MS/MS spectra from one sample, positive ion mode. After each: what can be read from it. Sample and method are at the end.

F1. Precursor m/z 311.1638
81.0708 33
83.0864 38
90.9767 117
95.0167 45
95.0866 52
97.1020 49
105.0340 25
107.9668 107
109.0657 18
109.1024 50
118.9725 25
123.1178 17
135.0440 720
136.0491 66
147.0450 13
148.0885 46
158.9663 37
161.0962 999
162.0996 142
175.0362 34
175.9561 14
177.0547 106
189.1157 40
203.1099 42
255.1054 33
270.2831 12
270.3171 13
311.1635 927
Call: Formula C20H22O3, ion [M+H]+. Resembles Avobenzone (COc1ccc(C(=O)CC(=O)c2ccc(C(C)(C)C)cc2)cc1) but not peak for peak; possibly an isomer. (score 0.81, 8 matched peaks). RT = 440 s.
Assigned peaks: 311.1635 = precursor | 177.0547 = C10H9O3+ | 161.0962 = C11H13O+ | 147.0450 = C9H7O2+ | 135.0440 = C8H7O2+ | 123.1178 = C9H15+ | 109.1024 = C8H13+ | 105.0340 = C7H5O+ | 97.1020 = C7H13+ | 95.0866 = C7H11+

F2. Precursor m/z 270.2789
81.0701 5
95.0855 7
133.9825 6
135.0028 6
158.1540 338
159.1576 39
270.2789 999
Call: Likely formula C17H35NO ([M+H]+, ion C17H36NO+). Estimated probability 0.97. RT = 447 s.
Assigned peaks: 270.2789 = precursor | 158.1540 = C9H20NO+
Structure candidates for C17H35NO [M+H]+, most likely first: N-octylnonanamide, CCCCCCCCNC(=O)CCCCCCCC 14% | N-(2-ethylhexyl)-3,5,5-trimethylhexanamide, CCCCC(CC)CNC(=O)CC(C)CC(C)(C)C 9% | 7-methyl-N-octyloctanamide, CCCCCCCCNC(=O)CCCCCC(C)C 6% | none of these 71%

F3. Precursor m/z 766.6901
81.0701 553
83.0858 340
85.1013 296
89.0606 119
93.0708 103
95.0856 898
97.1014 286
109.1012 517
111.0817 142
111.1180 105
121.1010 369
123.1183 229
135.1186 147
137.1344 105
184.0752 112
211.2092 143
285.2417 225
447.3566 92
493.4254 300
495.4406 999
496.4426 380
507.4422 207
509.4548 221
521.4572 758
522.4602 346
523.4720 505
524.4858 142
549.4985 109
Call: triacylglycerol; TG 44:1; C47H88O6; [M+NH4]+. Only the total of carbons and double bonds is known. RT = 461 s.
Assigned peaks: 523.4720 = C33H63O4+ | 521.4572 = C33H61O4+ | 509.4548 = C32H61O4+ | 507.4422 = C32H59O4+ | 495.4406 = C31H59O4+ | 493.4254 = C31H57O4+ | 285.2417 = C17H33O3+ | 135.1186 = C10H15+ | 123.1183 = C9H15+ | 121.1010 = C9H13+ | 111.1180 = C8H15+ | 111.0817 = C7H11O+ | 109.1012 = C8H13+ | 97.1014 = C7H13+ | 95.0856 = C7H11+ | 93.0708 = C7H9+ | 85.1013 = C6H13+ | 83.0858 = C6H11+ | 81.0701 = C6H9+

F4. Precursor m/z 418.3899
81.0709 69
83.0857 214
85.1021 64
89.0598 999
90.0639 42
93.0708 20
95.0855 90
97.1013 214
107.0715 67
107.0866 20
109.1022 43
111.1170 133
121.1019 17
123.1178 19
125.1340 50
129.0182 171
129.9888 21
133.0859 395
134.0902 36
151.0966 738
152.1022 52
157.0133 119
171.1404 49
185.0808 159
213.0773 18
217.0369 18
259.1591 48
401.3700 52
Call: Likely formula C24H48O4 ([M+NH4]+, ion C24H52NO4+). Likely class: Organooxygen compounds. Estimated probability 0.96. RT = 470 s.
Assigned peaks: 151.0966 = C6H15O4+ | 125.1340 = C9H17+ | 111.1170 = C8H15+ | 109.1022 = C8H13+ | 107.0715 = C4H11O3+ | 97.1013 = C7H13+ | 95.0855 = C7H11+ | 85.1021 = C6H13+ | 83.0857 = C6H11+ | 81.0709 = C6H9+
Structure candidates for C24H48O4 [M+NH4]+, most likely first: 2-[2-[2-[(Z)-octadec-9-enoxy]ethoxy]ethoxy]ethanol, CCCCCCCCC=CCCCCCCCCOCCOCCOCCO 44% | none of these 56%

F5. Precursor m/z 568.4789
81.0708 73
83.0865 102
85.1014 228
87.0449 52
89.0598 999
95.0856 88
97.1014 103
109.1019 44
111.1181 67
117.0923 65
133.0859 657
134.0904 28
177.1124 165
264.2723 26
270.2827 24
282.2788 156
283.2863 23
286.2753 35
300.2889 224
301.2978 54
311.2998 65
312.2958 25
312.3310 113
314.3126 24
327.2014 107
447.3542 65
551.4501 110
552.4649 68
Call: Ion formula C30H66NO8+; adduct and structure open. Estimated probability 1.00. RT = 481 s.
Assigned peaks: 551.4501 = C30H63O8+ | 327.2014 = C14H31O8+ | 300.2889 = C18H38NO2+ | 282.2788 = C18H36NO+ | 117.0923 = C6H13O2+ | 111.1181 = C8H15+ | 109.1019 = C8H13+ | 97.1014 = C7H13+ | 95.0856 = C7H11+ | 87.0449 = C4H7O2+ | 85.1014 = C6H13+ | 83.0865 = C6H11+ | 81.0708 = C6H9+

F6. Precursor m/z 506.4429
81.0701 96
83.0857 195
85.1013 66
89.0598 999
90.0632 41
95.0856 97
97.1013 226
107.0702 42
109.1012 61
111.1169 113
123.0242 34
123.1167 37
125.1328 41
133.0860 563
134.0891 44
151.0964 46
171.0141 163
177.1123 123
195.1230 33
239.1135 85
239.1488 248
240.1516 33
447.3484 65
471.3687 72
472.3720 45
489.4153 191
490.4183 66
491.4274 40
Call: Likely formula C28H56O6 ([M+NH4]+, ion C28H60NO6+). Likely class: Organooxygen compounds. Estimated probability 0.96. RT = 485 s.
Assigned peaks: 489.4153 = C28H57O6+ | 239.1488 = C10H23O6+ | 151.0964 = C6H15O4+ | 125.1328 = C9H17+ | 111.1169 = C8H15+ | 109.1012 = C8H13+ | 107.0702 = C4H11O3+ | 97.1013 = C7H13+ | 95.0856 = C7H11+ | 85.1013 = C6H13+ | 83.0857 = C6H11+ | 81.0701 = C6H9+
Structure candidates for C28H56O6 [M+NH4]+, most likely first: CCCCCCCCC=CCCCCCCCCOCCOCCOCCOCCOCCO 49% | none of these 51%

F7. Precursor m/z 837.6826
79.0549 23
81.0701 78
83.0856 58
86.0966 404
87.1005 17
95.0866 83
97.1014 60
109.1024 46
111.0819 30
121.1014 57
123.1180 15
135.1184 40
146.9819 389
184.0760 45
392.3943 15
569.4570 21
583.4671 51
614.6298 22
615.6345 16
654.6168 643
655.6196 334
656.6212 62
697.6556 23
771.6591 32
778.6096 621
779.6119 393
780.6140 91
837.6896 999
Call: C47H95N2O6P, [M+Na]+: SM 42:1;O2 or an isomer (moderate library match). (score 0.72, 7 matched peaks). RT = 488 s.
Assigned peaks: 837.6896 = precursor | 779.6119 = C43H85N2NaO6P+ | 778.6096 = C44H86NNaO6P+

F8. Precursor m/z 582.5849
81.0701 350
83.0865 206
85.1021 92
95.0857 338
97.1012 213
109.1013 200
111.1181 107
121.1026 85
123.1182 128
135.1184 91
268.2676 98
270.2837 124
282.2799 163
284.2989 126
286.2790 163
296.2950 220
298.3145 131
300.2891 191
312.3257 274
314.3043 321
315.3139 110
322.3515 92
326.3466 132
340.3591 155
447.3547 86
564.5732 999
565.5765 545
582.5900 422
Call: Tentative composition C37H76NO3+. Estimated probability 0.50. RT = 500 s.
Assigned peaks: 564.5732 = C37H74NO2+ | 340.3591 = C22H46NO+ | 314.3043 = C19H40NO2+ | 312.3257 = C20H42NO+ | 300.2891 = C18H38NO2+ | 296.2950 = C19H38NO+ | 282.2799 = C18H36NO+ | 135.1184 = C10H15+ | 123.1182 = C9H15+ | 121.1026 = C9H13+ | 111.1181 = C8H15+ | 109.1013 = C8H13+ | 97.1012 = C7H13+ | 95.0857 = C7H11+ | 85.1021 = C6H13+ | 83.0865 = C6H11+ | 81.0701 = C6H9+

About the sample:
Instrument: Q Exactive
Study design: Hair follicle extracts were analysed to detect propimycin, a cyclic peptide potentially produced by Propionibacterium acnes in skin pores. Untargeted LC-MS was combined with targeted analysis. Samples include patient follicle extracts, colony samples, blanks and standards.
Run type: blank
Title: hair follicles propimycin detection
MassIVE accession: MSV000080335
